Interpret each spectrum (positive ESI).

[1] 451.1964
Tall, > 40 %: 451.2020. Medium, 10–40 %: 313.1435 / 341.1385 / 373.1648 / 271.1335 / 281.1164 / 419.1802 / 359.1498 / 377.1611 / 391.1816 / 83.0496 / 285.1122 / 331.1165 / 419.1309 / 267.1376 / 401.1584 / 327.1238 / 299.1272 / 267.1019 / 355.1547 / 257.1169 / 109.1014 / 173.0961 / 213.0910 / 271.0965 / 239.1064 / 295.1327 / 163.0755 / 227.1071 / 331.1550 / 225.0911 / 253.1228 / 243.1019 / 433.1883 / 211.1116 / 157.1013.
The ion is C23H31O9+. Retention time: 7.4 min.
Annotated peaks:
  451.2020 = C23H31O9+ precursor
  433.1883 = C23H29O8+ loss of H2O
  377.1611 = C20H25O7+ loss of C3H6O2
  373.1648 = C21H25O6+ loss of C2H6O3
  359.1498 = C20H23O6+ loss of C3H8O3
  355.1547 = C21H23O5+ loss of C2H8O4
  341.1385 = C20H21O5+ loss of C3H10O4
  331.1550 = C19H23O5+ loss of C4H8O4
  313.1435 = C19H21O4+ loss of C4H10O5
  285.1122 = C17H17O4+ loss of C6H14O5
  271.1335 = C17H19O3+ loss of C6H12O6
  271.0965 = C16H15O4+ loss of C7H16O5
  253.1228 = C17H17O2+ loss of C6H14O7
  243.1019 = C15H15O3+
  239.1064 = C16H15O2+
  227.1071 = C15H15O2+
  225.0911 = C15H13O2+
  213.0910 = C14H13O2+
  211.1116 = C15H15O+
  173.0961 = C12H13O+
  163.0755 = C10H11O2+
  157.1013 = C12H13+
  109.1014 = C8H13+
  83.0496 = C5H7O+

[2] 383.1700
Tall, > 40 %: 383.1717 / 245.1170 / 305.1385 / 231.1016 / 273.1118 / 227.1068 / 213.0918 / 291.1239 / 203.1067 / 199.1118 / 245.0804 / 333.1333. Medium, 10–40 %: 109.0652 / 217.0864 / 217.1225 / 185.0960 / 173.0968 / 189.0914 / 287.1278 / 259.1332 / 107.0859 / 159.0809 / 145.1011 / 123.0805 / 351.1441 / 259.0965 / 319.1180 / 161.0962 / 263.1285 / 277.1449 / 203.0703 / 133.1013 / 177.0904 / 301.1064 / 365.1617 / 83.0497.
C19H27O8+; most likely C19H26O8 as [M+H]+. No structure assigned. Retention time: 7.4 min.
Annotated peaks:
  383.1717 = C19H27O8+ precursor
  365.1617 = C19H25O7+ loss of H2O
  351.1441 = C18H23O7+ loss of CH4O
  333.1333 = C18H21O6+ loss of CH6O2
  319.1180 = C17H19O6+ loss of C2H8O2
  305.1385 = C17H21O5+ loss of C2H6O3
  291.1239 = C16H19O5+ loss of C3H8O3
  287.1278 = C17H19O4+ loss of C2H8O4
  277.1449 = C16H21O4+ loss of C3H6O4
  263.1285 = C15H19O4+ loss of C4H8O4
  259.1332 = C16H19O3+ loss of C3H8O5
  245.1170 = C15H17O3+ loss of C4H10O5
  231.1016 = C14H15O3+ loss of C5H12O5
  217.1225 = C14H17O2+ loss of C5H10O6
  217.0864 = C13H13O3+ loss of C6H14O5
  203.1067 = C13H15O2+ loss of C6H12O6
  203.0703 = C12H11O3+ loss of C7H16O5
  199.1118 = C14H15O+ loss of C5H12O7
  189.0914 = C12H13O2+ loss of C7H14O6
  185.0960 = C13H13O+ loss of C6H14O7
  173.0968 = C12H13O+
  161.0962 = C11H13O+
  159.0809 = C11H11O+
  145.1011 = C11H13+
  133.1013 = C10H13+
  123.0805 = C8H11O+
  109.0652 = C7H9O+
  107.0859 = C8H11+
  83.0497 = C5H7O+

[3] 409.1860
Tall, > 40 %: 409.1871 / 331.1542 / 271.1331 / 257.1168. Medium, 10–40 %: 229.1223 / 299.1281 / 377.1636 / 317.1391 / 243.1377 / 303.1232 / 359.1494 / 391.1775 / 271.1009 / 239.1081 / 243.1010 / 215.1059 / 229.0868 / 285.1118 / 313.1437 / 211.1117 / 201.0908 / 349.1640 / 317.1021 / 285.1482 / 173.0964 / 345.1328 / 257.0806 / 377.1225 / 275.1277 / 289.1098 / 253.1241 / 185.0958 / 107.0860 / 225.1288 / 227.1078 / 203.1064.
C21H29O8+; most likely C21H28O8 as [M+H]+. No structure assigned. Retention time: 7.4 min.
Annotated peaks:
  409.1871 = C21H29O8+ precursor
  391.1775 = C21H27O7+ loss of H2O
  359.1494 = C20H23O6+ loss of CH6O2
  331.1542 = C19H23O5+ loss of C2H6O3
  317.1391 = C18H21O5+ loss of C3H8O3
  313.1437 = C19H21O4+ loss of C2H8O4
  303.1232 = C17H19O5+ loss of C4H10O3
  299.1281 = C18H19O4+ loss of C3H10O4
  275.1277 = C16H19O4+ loss of C5H10O4
  271.1331 = C17H19O3+ loss of C4H10O5
  229.1223 = C15H17O2+ loss of C6H12O6
  229.0868 = C14H13O3+ loss of C7H16O5
  227.1078 = C15H15O2+ loss of C6H14O6
  225.1288 = C16H17O+ loss of C5H12O7
  211.1117 = C15H15O+ loss of C6H14O7
  203.1064 = C13H15O2+
  201.0908 = C13H13O2+
  185.0958 = C13H13O+
  173.0964 = C12H13O+
  107.0860 = C8H11+

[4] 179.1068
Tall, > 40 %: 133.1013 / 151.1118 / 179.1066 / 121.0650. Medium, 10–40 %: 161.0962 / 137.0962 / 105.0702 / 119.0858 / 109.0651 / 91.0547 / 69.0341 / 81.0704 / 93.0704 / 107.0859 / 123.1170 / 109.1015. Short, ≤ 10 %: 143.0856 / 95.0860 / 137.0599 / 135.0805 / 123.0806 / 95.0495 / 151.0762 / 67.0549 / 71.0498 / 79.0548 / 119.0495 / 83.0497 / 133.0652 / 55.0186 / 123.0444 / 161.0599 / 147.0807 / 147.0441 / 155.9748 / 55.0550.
The ion is C11H15O2+. Retention time: 7.4 min.
Annotated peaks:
  179.1066 = C11H15O2+ precursor
  161.0962 = C11H13O+ loss of H2O
  151.1118 = C10H15O+ loss of CO
  151.0762 = C9H11O2+ loss of C2H4
  143.0856 = C11H11+ loss of 2 H2O
  137.0962 = C9H13O+ loss of C2H2O
  137.0599 = C8H9O2+ loss of C3H6
  135.0805 = C9H11O+ loss of C2H4O
  133.1013 = C10H13+ loss of CH2O2
  123.1170 = C9H15+ loss of C2O2
  123.0806 = C8H11O+ loss of C3H4O
  121.0650 = C8H9O+ loss of C3H6O
  119.0858 = C9H11+ loss of C2H4O2
  119.0495 = C8H7O+ loss of C3H8O
  109.1015 = C8H13+ loss of C3H2O2
  109.0651 = C7H9O+ loss of C4H6O
  107.0859 = C8H11+ loss of C3H4O2
  105.0702 = C8H9+ loss of C3H6O2
  95.0860 = C7H11+ loss of C4H4O2
  95.0495 = C6H7O+ loss of C5H8O
  93.0704 = C7H9+ loss of C4H6O2
  91.0547 = C7H7+ loss of C4H8O2
  81.0704 = C6H9+ loss of C5H6O2
  79.0548 = C6H7+ loss of C5H8O2
  71.0498 = C4H7O+ loss of C7H8O
  69.0341 = C4H5O+ loss of C7H10O
  67.0549 = C5H7+ loss of C6H8O2

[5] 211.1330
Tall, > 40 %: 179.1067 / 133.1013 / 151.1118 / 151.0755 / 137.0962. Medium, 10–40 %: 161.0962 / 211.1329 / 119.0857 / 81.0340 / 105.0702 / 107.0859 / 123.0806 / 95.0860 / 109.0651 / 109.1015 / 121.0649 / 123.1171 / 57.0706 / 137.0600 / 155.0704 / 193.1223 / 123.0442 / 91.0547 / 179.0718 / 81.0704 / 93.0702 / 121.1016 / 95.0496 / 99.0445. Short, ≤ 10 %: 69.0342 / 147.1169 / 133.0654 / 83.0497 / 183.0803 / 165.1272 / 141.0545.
The ion is C12H19O3+. Retention time: 7.4 min.
Annotated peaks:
  211.1329 = C12H19O3+ precursor
  193.1223 = C12H17O2+ loss of H2O
  179.1067 = C11H15O2+ loss of CH4O
  165.1272 = C11H17O+ loss of CH2O2
  161.0962 = C11H13O+ loss of CH6O2
  155.0704 = C8H11O3+ loss of C4H8
  151.1118 = C10H15O+ loss of C2H4O2
  151.0755 = C9H11O2+ loss of C3H8O
  147.1169 = C11H15+ loss of CH2O2 + H2O
  141.0545 = C7H9O3+ loss of C5H10
  137.0962 = C9H13O+ loss of C3H6O2
  137.0600 = C8H9O2+ loss of C4H10O
  133.1013 = C10H13+ loss of C2H6O3
  133.0654 = C9H9O+ loss of C3H10O2
  123.1171 = C9H15+ loss of C3H4O3
  123.0806 = C8H11O+ loss of C4H8O2
  123.0442 = C7H7O2+ loss of C5H12O
  121.1016 = C9H13+ loss of C3H6O3
  121.0649 = C8H9O+ loss of C4H10O2
  119.0857 = C9H11+ loss of C3H8O3
  109.1015 = C8H13+ loss of C4H6O3
  109.0651 = C7H9O+ loss of C5H10O2
  107.0859 = C8H11+ loss of C4H8O3
  105.0702 = C8H9+ loss of C4H10O3
  99.0445 = C5H7O2+ loss of C7H12O
  95.0860 = C7H11+ loss of C5H8O3
  95.0496 = C6H7O+ loss of C6H12O2
  93.0702 = C7H9+ loss of C5H10O3
  91.0547 = C7H7+ loss of C5H12O3
  83.0497 = C5H7O+ loss of C7H12O2
  81.0704 = C6H9+ loss of C6H10O3
  81.0340 = C5H5O+ loss of C7H14O2
  69.0342 = C4H5O+ loss of C8H14O2
  57.0706 = C4H9+ loss of C8H10O3

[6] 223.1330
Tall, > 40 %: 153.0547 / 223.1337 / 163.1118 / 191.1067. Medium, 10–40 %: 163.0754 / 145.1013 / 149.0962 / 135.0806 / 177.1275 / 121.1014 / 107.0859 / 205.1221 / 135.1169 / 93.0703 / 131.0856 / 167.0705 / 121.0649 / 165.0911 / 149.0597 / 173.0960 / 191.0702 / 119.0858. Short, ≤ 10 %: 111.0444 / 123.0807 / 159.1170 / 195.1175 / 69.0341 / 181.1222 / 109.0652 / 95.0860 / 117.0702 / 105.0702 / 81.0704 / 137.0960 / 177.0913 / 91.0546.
The ion is C13H19O3+. Possibly formed in the source. Retention time: 7.4 min.
Annotated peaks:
  223.1337 = C13H19O3+ precursor
  205.1221 = C13H17O2+ loss of H2O
  191.1067 = C12H15O2+ loss of CH4O
  181.1222 = C11H17O2+ loss of C2H2O
  177.1275 = C12H17O+ loss of CH2O2
  177.0913 = C11H13O2+ loss of C2H6O
  173.0960 = C12H13O+ loss of CH6O2
  167.0705 = C9H11O3+ loss of C4H8
  165.0911 = C10H13O2+ loss of C3H6O
  163.1118 = C11H15O+ loss of C2H4O2
  163.0754 = C10H11O2+ loss of C3H8O
  159.1170 = C12H15+ loss of CH2O2 + H2O
  153.0547 = C8H9O3+ loss of C5H10
  149.0962 = C10H13O+ loss of C3H6O2
  149.0597 = C9H9O2+ loss of C4H10O
  145.1013 = C11H13+ loss of C2H6O3
  137.0960 = C9H13O+ loss of C4H6O2
  135.1169 = C10H15+ loss of C3H4O3
  135.0806 = C9H11O+ loss of C4H8O2
  131.0856 = C10H11+ loss of C3H8O3
  123.0807 = C8H11O+ loss of C5H8O2
  121.1014 = C9H13+ loss of C4H6O3
  121.0649 = C8H9O+ loss of C5H10O2
  119.0858 = C9H11+ loss of C4H8O3
  117.0702 = C9H9+ loss of C4H10O3
  111.0444 = C6H7O2+ loss of C7H12O
  109.0652 = C7H9O+ loss of C6H10O2
  107.0859 = C8H11+ loss of C5H8O3
  105.0702 = C8H9+ loss of C5H10O3
  95.0860 = C7H11+ loss of C6H8O3
  93.0703 = C7H9+ loss of C6H10O3
  91.0546 = C7H7+ loss of C6H12O3
  81.0704 = C6H9+ loss of C7H10O3
  69.0341 = C4H5O+ loss of C9H14O2

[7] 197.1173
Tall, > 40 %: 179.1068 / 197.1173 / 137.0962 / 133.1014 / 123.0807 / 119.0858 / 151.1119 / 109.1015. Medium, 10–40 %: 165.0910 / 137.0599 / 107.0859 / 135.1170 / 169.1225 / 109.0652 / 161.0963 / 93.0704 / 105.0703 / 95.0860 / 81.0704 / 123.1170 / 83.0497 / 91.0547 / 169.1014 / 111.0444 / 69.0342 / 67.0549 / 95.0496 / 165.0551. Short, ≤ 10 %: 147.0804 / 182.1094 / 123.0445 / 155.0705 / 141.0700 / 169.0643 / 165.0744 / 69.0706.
The ion is C11H17O3+. Retention time: 7.4 min.
Annotated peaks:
  197.1173 = C11H17O3+ precursor
  179.1068 = C11H15O2+ loss of H2O
  169.1225 = C10H17O2+ loss of CO
  165.0910 = C10H13O2+ loss of CH4O
  161.0963 = C11H13O+ loss of 2 H2O
  155.0705 = C8H11O3+ loss of C3H6
  151.1119 = C10H15O+ loss of CH2O2
  147.0804 = C10H11O+ loss of CH6O2
  137.0962 = C9H13O+ loss of C2H4O2
  137.0599 = C8H9O2+ loss of C3H8O
  135.1170 = C10H15+ loss of CH2O3
  133.1014 = C10H13+ loss of CH2O2 + H2O
  123.1170 = C9H15+ loss of C2H2O3
  123.0807 = C8H11O+ loss of C3H6O2
  123.0445 = C7H7O2+ loss of C4H10O
  119.0858 = C9H11+ loss of C2H6O3
  111.0444 = C6H7O2+ loss of C5H10O
  109.1015 = C8H13+ loss of C3H4O3
  109.0652 = C7H9O+ loss of C4H8O2
  107.0859 = C8H11+ loss of C3H6O3
  105.0703 = C8H9+ loss of C3H8O3
  95.0860 = C7H11+ loss of C4H6O3
  95.0496 = C6H7O+ loss of C5H10O2
  93.0704 = C7H9+ loss of C4H8O3
  91.0547 = C7H7+ loss of C4H10O3
  83.0497 = C5H7O+ loss of C6H10O2
  81.0704 = C6H9+ loss of C5H8O3
  69.0706 = C5H9+ loss of C6H8O3
  69.0342 = C4H5O+ loss of C7H12O2
  67.0549 = C5H7+ loss of C6H10O3

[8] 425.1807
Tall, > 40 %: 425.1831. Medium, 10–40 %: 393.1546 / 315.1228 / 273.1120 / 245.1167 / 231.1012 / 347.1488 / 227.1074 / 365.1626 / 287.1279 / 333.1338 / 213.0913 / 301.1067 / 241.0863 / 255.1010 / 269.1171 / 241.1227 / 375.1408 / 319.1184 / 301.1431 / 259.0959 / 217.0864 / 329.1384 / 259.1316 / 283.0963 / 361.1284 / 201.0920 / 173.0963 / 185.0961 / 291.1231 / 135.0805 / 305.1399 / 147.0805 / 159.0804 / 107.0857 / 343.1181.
The ion is C21H29O9+. Retention time: 7.4 min.
Annotated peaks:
  425.1831 = C21H29O9+ precursor
  393.1546 = C20H25O8+ loss of CH4O
  361.1284 = C19H21O7+ loss of C2H8O2
  347.1488 = C19H23O6+ loss of C2H6O3
  343.1181 = C19H19O6+ loss of C2H10O3
  333.1338 = C18H21O6+ loss of C3H8O3
  329.1384 = C19H21O5+ loss of C2H8O4
  319.1184 = C17H19O6+ loss of C4H10O3
  315.1228 = C18H19O5+ loss of C3H10O4
  305.1399 = C17H21O5+ loss of C4H8O4
  291.1231 = C16H19O5+ loss of C5H10O4
  287.1279 = C17H19O4+ loss of C4H10O5
  273.1120 = C16H17O4+ loss of C5H12O5
  241.1227 = C16H17O2+ loss of C5H12O7
  227.1074 = C15H15O2+ loss of C6H14O7
  217.0864 = C13H13O3+
  213.0913 = C14H13O2+
  201.0920 = C13H13O2+
  185.0961 = C13H13O+
  173.0963 = C12H13O+
  159.0804 = C11H11O+
  147.0805 = C10H11O+
  135.0805 = C9H11O+
  107.0857 = C8H11+

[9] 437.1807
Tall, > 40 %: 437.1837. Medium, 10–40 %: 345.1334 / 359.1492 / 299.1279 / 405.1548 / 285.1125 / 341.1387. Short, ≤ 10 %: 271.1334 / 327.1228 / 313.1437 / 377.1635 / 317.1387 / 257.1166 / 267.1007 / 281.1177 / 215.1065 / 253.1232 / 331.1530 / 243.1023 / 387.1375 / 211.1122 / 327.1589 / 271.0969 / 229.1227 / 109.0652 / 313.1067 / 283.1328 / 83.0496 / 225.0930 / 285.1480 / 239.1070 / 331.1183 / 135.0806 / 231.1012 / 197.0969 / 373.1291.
The ion is C22H29O9+. Retention time: 7.5 min.
Annotated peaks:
  437.1837 = C22H29O9+ precursor
  405.1548 = C21H25O8+ loss of CH4O
  373.1291 = C20H21O7+ loss of C2H8O2
  359.1492 = C20H23O6+ loss of C2H6O3
  345.1334 = C19H21O6+ loss of C3H8O3
  341.1387 = C20H21O5+ loss of C2H8O4
  331.1183 = C18H19O6+ loss of C4H10O3
  327.1228 = C19H19O5+ loss of C3H10O4
  317.1387 = C18H21O5+ loss of C4H8O4
  313.1437 = C19H21O4+ loss of C3H8O5
  299.1279 = C18H19O4+ loss of C4H10O5
  285.1125 = C17H17O4+ loss of C5H12O5
  283.1328 = C18H19O3+ loss of C4H10O6
  271.1334 = C17H19O3+ loss of C5H10O6
  271.0969 = C16H15O4+ loss of C6H14O5
  253.1232 = C17H17O2+ loss of C5H12O7
  243.1023 = C15H15O3+ loss of C7H14O6
  239.1070 = C16H15O2+ loss of C6H14O7
  229.1227 = C15H17O2+
  215.1065 = C14H15O2+
  211.1122 = C15H15O+
  197.0969 = C14H13O+
  135.0806 = C9H11O+
  109.0652 = C7H9O+
  83.0496 = C5H7O+

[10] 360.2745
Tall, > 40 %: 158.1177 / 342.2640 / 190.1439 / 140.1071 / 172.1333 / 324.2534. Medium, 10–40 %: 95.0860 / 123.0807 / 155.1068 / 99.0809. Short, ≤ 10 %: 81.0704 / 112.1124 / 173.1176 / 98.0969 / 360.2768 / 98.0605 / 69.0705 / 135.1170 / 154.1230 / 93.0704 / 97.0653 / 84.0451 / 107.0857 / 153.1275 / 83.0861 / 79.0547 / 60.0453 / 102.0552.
C19H38NO5+; most likely C19H37NO5 as [M+H]+. No structure assigned. Retention time: 7.5 min.
Annotated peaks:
  360.2768 = C19H38NO5+ precursor
  342.2640 = C19H36NO4+ loss of H2O
  324.2534 = C19H34NO3+ loss of 2 H2O
  190.1439 = C9H20NO3+ loss of C10H18O2
  173.1176 = C9H17O3+ loss of C10H21NO2
  172.1333 = C9H18NO2+ loss of C10H20O3
  158.1177 = C8H16NO2+
  155.1068 = C9H15O2+
  154.1230 = C9H16NO+
  140.1071 = C8H14NO+
  135.1170 = C10H15+
  123.0807 = C8H11O+
  112.1124 = C7H14N+
  99.0809 = C6H11O+
  98.0969 = C6H12N+
  98.0605 = C5H8NO+
  95.0860 = C7H11+
  81.0704 = C6H9+
  69.0705 = C5H9+

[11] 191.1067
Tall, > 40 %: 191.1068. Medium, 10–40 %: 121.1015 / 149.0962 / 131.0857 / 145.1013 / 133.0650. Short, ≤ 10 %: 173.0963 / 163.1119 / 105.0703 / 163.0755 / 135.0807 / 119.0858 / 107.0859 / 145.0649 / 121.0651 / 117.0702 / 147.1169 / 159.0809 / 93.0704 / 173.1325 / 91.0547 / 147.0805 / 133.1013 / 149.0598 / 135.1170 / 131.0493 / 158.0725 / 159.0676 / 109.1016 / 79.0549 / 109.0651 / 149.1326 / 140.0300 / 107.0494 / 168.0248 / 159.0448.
The ion is C12H15O2+. Co-elutes with scan 6, which gives this ion as a fragment: possibly formed in the source. Retention time: 7.5 min.
Annotated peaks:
  191.1068 = C12H15O2+ precursor
  173.0963 = C12H13O+ loss of H2O
  163.1119 = C11H15O+ loss of CO
  163.0755 = C10H11O2+ loss of C2H4
  159.0809 = C11H11O+ loss of CH4O
  149.0962 = C10H13O+ loss of C2H2O
  149.0598 = C9H9O2+ loss of C3H6
  147.1169 = C11H15+ loss of CO2
  147.0805 = C10H11O+ loss of C2H4O
  145.1013 = C11H13+ loss of CH2O2
  145.0649 = C10H9O+ loss of C2H6O
  135.1170 = C10H15+ loss of C2O2
  135.0807 = C9H11O+ loss of C3H4O
  133.1013 = C10H13+ loss of C2H2O2
  133.0650 = C9H9O+ loss of C3H6O
  131.0857 = C10H11+ loss of C2H4O2
  131.0493 = C9H7O+ loss of C3H8O
  121.1015 = C9H13+ loss of C3H2O2
  121.0651 = C8H9O+ loss of C4H6O
  119.0858 = C9H11+ loss of C3H4O2
  117.0702 = C9H9+ loss of C3H6O2
  109.1016 = C8H13+ loss of C4H2O2
  109.0651 = C7H9O+ loss of C5H6O
  107.0859 = C8H11+ loss of C4H4O2
  107.0494 = C7H7O+ loss of C5H8O
  105.0703 = C8H9+ loss of C4H6O2
  93.0704 = C7H9+ loss of C5H6O2
  91.0547 = C7H7+ loss of C5H8O2
  79.0549 = C6H7+ loss of C6H8O2

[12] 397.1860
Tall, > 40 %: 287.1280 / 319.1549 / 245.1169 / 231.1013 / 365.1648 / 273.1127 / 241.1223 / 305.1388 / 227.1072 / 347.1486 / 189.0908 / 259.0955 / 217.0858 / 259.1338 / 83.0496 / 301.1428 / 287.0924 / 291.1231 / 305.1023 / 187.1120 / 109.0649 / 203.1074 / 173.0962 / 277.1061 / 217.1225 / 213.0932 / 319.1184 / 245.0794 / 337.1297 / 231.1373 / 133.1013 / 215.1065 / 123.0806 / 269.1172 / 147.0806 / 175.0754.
C20H29O8+; most likely C20H28O8 as [M+H]+. No structure assigned. Retention time: 7.5 min.
Annotated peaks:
  337.1297 = C17H21O7+ loss of C3H8O
  319.1549 = C18H23O5+ loss of C2H6O3
  319.1184 = C17H19O6+ loss of C3H10O2
  305.1388 = C17H21O5+ loss of C3H8O3
  291.1231 = C16H19O5+ loss of C4H10O3
  287.1280 = C17H19O4+ loss of C3H10O4
  269.1172 = C17H17O3+ loss of C3H12O5
  259.1338 = C16H19O3+ loss of C4H10O5
  231.1013 = C14H15O3+ loss of C6H14O5
  217.1225 = C14H17O2+ loss of C6H12O6
  217.0858 = C13H13O3+ loss of C7H16O5
  215.1065 = C14H15O2+ loss of C6H14O6
  203.1074 = C13H15O2+ loss of C7H14O6
  189.0908 = C12H13O2+
  187.1120 = C13H15O+
  175.0754 = C11H11O2+
  173.0962 = C12H13O+
  147.0806 = C10H11O+
  133.1013 = C10H13+
  123.0806 = C8H11O+
  109.0649 = C7H9O+
  83.0496 = C5H7O+

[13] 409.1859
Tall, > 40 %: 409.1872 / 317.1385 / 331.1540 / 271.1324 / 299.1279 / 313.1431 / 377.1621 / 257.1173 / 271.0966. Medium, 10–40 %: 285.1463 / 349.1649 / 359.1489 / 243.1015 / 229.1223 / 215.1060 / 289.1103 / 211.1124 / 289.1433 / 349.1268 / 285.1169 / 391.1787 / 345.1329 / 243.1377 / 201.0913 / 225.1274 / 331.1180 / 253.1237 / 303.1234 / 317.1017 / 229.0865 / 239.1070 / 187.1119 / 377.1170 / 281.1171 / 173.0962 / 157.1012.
C21H29O8+; most likely C21H28O8 as [M+H]+. No structure assigned. Retention time: 7.5 min.
Annotated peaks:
  409.1872 = C21H29O8+ precursor
  359.1489 = C20H23O6+ loss of CH6O2
  349.1649 = C19H25O6+ loss of C2H4O2
  331.1540 = C19H23O5+ loss of C2H6O3
  331.1180 = C18H19O6+ loss of C3H10O2
  317.1385 = C18H21O5+ loss of C3H8O3
  303.1234 = C17H19O5+ loss of C4H10O3
  299.1279 = C18H19O4+ loss of C3H10O4
  289.1433 = C17H21O4+ loss of C4H8O4
  281.1171 = C18H17O3+ loss of C3H12O5
  257.1173 = C16H17O3+ loss of C5H12O5
  243.1377 = C16H19O2+ loss of C5H10O6
  243.1015 = C15H15O3+ loss of C6H14O5
  229.1223 = C15H17O2+ loss of C6H12O6
  229.0865 = C14H13O3+ loss of C7H16O5
  225.1274 = C16H17O+ loss of C5H12O7
  211.1124 = C15H15O+ loss of C6H14O7
  201.0913 = C13H13O2+
  187.1119 = C13H15O+
  173.0962 = C12H13O+
  157.1012 = C12H13+

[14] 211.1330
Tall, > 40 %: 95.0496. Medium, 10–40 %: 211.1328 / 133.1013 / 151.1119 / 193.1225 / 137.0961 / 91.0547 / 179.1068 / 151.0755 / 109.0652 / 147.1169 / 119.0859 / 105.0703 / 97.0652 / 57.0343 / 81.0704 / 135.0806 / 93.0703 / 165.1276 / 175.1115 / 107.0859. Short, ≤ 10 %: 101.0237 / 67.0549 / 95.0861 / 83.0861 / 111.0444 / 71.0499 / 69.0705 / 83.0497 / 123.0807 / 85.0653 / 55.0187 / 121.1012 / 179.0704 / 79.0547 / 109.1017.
The ion is C12H19O3+. Retention time: 7.5 min.
Annotated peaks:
  211.1328 = C12H19O3+ precursor
  193.1225 = C12H17O2+ loss of H2O
  179.1068 = C11H15O2+ loss of CH4O
  175.1115 = C12H15O+ loss of 2 H2O
  165.1276 = C11H17O+ loss of CH2O2
  151.1119 = C10H15O+ loss of C2H4O2
  151.0755 = C9H11O2+ loss of C3H8O
  147.1169 = C11H15+ loss of CH2O2 + H2O
  137.0961 = C9H13O+ loss of C3H6O2
  135.0806 = C9H11O+ loss of C3H8O2
  133.1013 = C10H13+ loss of C2H6O3
  123.0807 = C8H11O+ loss of C4H8O2
  121.1012 = C9H13+ loss of C3H6O3
  119.0859 = C9H11+ loss of C3H8O3
  111.0444 = C6H7O2+ loss of C6H12O
  109.1017 = C8H13+ loss of C4H6O3
  109.0652 = C7H9O+ loss of C5H10O2
  107.0859 = C8H11+ loss of C4H8O3
  105.0703 = C8H9+ loss of C4H10O3
  101.0237 = C4H5O3+ loss of C8H14
  97.0652 = C6H9O+ loss of C6H10O2
  95.0861 = C7H11+ loss of C5H8O3
  95.0496 = C6H7O+ loss of C6H12O2
  93.0703 = C7H9+ loss of C5H10O3
  91.0547 = C7H7+ loss of C5H12O3
  85.0653 = C5H9O+ loss of C7H10O2
  83.0861 = C6H11+ loss of C6H8O3
  83.0497 = C5H7O+ loss of C7H12O2
  81.0704 = C6H9+ loss of C6H10O3
  79.0547 = C6H7+ loss of C6H12O3
  71.0499 = C4H7O+ loss of C8H12O2
  69.0705 = C5H9+ loss of C7H10O3
  67.0549 = C5H7+ loss of C7H12O3
  57.0343 = C3H5O+ loss of C9H14O2
  55.0187 = C3H3O+ loss of C9H16O2

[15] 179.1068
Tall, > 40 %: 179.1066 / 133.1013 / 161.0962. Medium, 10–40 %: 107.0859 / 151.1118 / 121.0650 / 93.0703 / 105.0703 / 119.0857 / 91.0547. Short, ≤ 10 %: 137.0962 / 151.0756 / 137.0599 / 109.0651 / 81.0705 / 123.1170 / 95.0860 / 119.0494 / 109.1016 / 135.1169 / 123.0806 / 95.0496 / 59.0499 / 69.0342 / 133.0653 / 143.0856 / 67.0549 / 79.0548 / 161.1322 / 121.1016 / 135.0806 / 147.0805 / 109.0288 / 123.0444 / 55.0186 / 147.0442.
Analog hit: Dihydrojasmonic Acid | CCCCCC1C(=O)CCC1CC(=O)O | [M+H-2H2O]+ | delta +1.9793 | +O -CH2. Ion formula C11H15O2+. Treat the relationship as a lead only. Co-elutes with scan 14, which gives this ion as a fragment: possibly formed in the source. Retention time: 7.5 min.
Annotated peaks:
  179.1066 = C11H15O2+ precursor
  161.0962 = C11H13O+ loss of H2O
  151.1118 = C10H15O+ loss of CO
  151.0756 = C9H11O2+ loss of C2H4
  137.0962 = C9H13O+ loss of C2H2O
  137.0599 = C8H9O2+ loss of C3H6
  135.1169 = C10H15+ loss of CO2
  135.0806 = C9H11O+ loss of C2H4O
  133.1013 = C10H13+ loss of CH2O2
  133.0653 = C9H9O+ loss of C2H6O
  123.0806 = C8H11O+ loss of C3H4O
  123.0444 = C7H7O2+ loss of C4H8
  121.1016 = C9H13+ loss of C2H2O2
  121.0650 = C8H9O+ loss of C3H6O
  119.0857 = C9H11+ loss of C2H4O2
  119.0494 = C8H7O+ loss of C3H8O
  109.1016 = C8H13+ loss of C3H2O2
  109.0651 = C7H9O+ loss of C4H6O
  109.0288 = C6H5O2+ loss of C5H10
  107.0859 = C8H11+ loss of C3H4O2
  105.0703 = C8H9+ loss of C3H6O2
  95.0860 = C7H11+ loss of C4H4O2
  95.0496 = C6H7O+ loss of C5H8O
  93.0703 = C7H9+ loss of C4H6O2
  91.0547 = C7H7+ loss of C4H8O2
  81.0705 = C6H9+ loss of C5H6O2
  79.0548 = C6H7+ loss of C5H8O2
  69.0342 = C4H5O+ loss of C7H10O
  67.0549 = C5H7+ loss of C6H8O2
  59.0499 = C3H7O+ loss of C8H8O
  55.0186 = C3H3O+ loss of C8H12O

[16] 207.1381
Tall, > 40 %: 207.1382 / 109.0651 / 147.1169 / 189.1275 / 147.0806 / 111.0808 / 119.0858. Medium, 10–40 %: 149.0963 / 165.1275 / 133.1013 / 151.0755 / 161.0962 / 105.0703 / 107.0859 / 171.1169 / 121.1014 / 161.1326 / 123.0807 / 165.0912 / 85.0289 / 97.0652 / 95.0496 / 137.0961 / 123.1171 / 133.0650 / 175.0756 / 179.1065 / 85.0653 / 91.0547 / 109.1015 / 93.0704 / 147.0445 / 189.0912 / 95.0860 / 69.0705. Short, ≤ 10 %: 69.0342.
The ion is C13H19O2+. Retention time: 7.5 min.
Annotated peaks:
  207.1382 = C13H19O2+ precursor
  189.1275 = C13H17O+ loss of H2O
  179.1065 = C11H15O2+ loss of C2H4
  171.1169 = C13H15+ loss of 2 H2O
  165.1275 = C11H17O+ loss of C2H2O
  165.0912 = C10H13O2+ loss of C3H6
  161.1326 = C12H17+ loss of CH2O2
  161.0962 = C11H13O+ loss of C2H6O
  151.0755 = C9H11O2+ loss of C4H8
  149.0963 = C10H13O+ loss of C3H6O
  147.1169 = C11H15+ loss of C2H4O2
  147.0806 = C10H11O+ loss of C3H8O
  137.0961 = C9H13O+ loss of C4H6O
  133.1013 = C10H13+ loss of C3H6O2
  133.0650 = C9H9O+ loss of C4H10O
  123.1171 = C9H15+ loss of C4H4O2
  123.0807 = C8H11O+ loss of C5H8O
  121.1014 = C9H13+ loss of C4H6O2
  119.0858 = C9H11+ loss of C4H8O2
  111.0808 = C7H11O+ loss of C6H8O
  109.1015 = C8H13+ loss of C5H6O2
  109.0651 = C7H9O+ loss of C6H10O
  107.0859 = C8H11+ loss of C5H8O2
  105.0703 = C8H9+ loss of C5H10O2
  97.0652 = C6H9O+ loss of C7H10O
  95.0860 = C7H11+ loss of C6H8O2
  95.0496 = C6H7O+ loss of C7H12O
  93.0704 = C7H9+ loss of C6H10O2
  91.0547 = C7H7+ loss of C6H12O2
  85.0653 = C5H9O+ loss of C8H10O
  85.0289 = C4H5O2+ loss of C9H14
  69.0705 = C5H9+ loss of C8H10O2
  69.0342 = C4H5O+ loss of C9H14O

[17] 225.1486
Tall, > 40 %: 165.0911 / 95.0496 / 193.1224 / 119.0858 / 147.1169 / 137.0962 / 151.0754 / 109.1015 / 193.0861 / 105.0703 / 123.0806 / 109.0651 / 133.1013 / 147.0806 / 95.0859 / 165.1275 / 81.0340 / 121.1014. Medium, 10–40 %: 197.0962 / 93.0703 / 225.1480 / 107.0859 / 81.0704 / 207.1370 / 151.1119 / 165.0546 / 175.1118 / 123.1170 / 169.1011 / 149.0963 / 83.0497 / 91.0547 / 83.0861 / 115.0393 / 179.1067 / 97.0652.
C13H21O3+; most likely C13H20O3 as [M+H]+. No structure assigned. Retention time: 7.5 min.
Annotated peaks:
  225.1480 = C13H21O3+ precursor
  193.1224 = C12H17O2+ loss of CH4O
  179.1067 = C11H15O2+ loss of C2H6O
  175.1118 = C12H15O+ loss of CH6O2
  165.1275 = C11H17O+ loss of C2H4O2
  165.0911 = C10H13O2+ loss of C3H8O
  151.1119 = C10H15O+ loss of C3H6O2
  151.0754 = C9H11O2+ loss of C4H10O
  149.0963 = C10H13O+ loss of C3H8O2
  147.1169 = C11H15+ loss of C2H6O3
  147.0806 = C10H11O+ loss of C3H10O2
  137.0962 = C9H13O+ loss of C4H8O2
  133.1013 = C10H13+ loss of C3H8O3
  123.1170 = C9H15+ loss of C4H6O3
  123.0806 = C8H11O+ loss of C5H10O2
  121.1014 = C9H13+ loss of C4H8O3
  119.0858 = C9H11+ loss of C4H10O3
  115.0393 = C5H7O3+ loss of C8H14
  109.1015 = C8H13+ loss of C5H8O3
  109.0651 = C7H9O+ loss of C6H12O2
  107.0859 = C8H11+ loss of C5H10O3
  105.0703 = C8H9+ loss of C5H12O3
  97.0652 = C6H9O+ loss of C7H12O2
  95.0859 = C7H11+ loss of C6H10O3
  95.0496 = C6H7O+ loss of C7H14O2
  93.0703 = C7H9+ loss of C6H12O3
  91.0547 = C7H7+ loss of C6H14O3
  83.0861 = C6H11+ loss of C7H10O3
  83.0497 = C5H7O+ loss of C8H14O2
  81.0704 = C6H9+ loss of C7H12O3
  81.0340 = C5H5O+ loss of C8H16O2

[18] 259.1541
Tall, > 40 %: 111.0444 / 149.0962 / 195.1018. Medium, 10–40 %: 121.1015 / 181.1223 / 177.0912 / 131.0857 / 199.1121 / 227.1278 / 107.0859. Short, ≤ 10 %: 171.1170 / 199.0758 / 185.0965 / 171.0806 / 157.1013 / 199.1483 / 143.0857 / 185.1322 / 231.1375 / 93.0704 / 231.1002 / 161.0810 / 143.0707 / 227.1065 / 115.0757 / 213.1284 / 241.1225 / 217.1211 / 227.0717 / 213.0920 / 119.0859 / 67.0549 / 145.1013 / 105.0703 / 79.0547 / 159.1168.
C13H23O5+; most likely C13H22O5 as [M+H]+. No structure assigned. Likely class: Fatty Acyls. Retention time: 7.5 min.
Ranked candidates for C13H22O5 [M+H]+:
  dimethyl 6-oxoundecanedioate, COC(=O)CCCCC(=O)CCCCC(=O)OC (0.13)
  none of these (0.87)
Annotated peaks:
  227.1278 = C12H19O4+ loss of CH4O
  195.1018 = C11H15O3+ loss of C2H8O2
  181.1223 = C11H17O2+ loss of C2H6O3
  177.0912 = C11H13O2+ loss of C2H10O3
  171.0806 = C12H11O+ loss of CH12O4
  161.0810 = C7H13O4+ loss of C6H10O
  157.1013 = C12H13+ loss of CH10O5
  149.0962 = C10H13O+ loss of C3H10O4
  143.0857 = C11H11+ loss of C2H12O5
  143.0707 = C7H11O3+ loss of C6H12O2
  131.0857 = C10H11+ loss of C3H12O5
  121.1015 = C9H13+ loss of C4H10O5
  111.0444 = C6H7O2+ loss of C7H16O3
  107.0859 = C8H11+ loss of C5H12O5
  93.0704 = C7H9+ loss of C6H14O5

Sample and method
Source given for the study: dissolved organic matter
Acquired on: Q Exactive Plus
Preparation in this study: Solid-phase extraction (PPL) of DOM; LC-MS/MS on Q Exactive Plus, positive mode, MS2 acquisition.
This injection: material: dissolved organic matter, PPL extract
Study: NIOZ data for DOM interlaboratory study
Keywords: NIOZ DOM interlaboratory study data
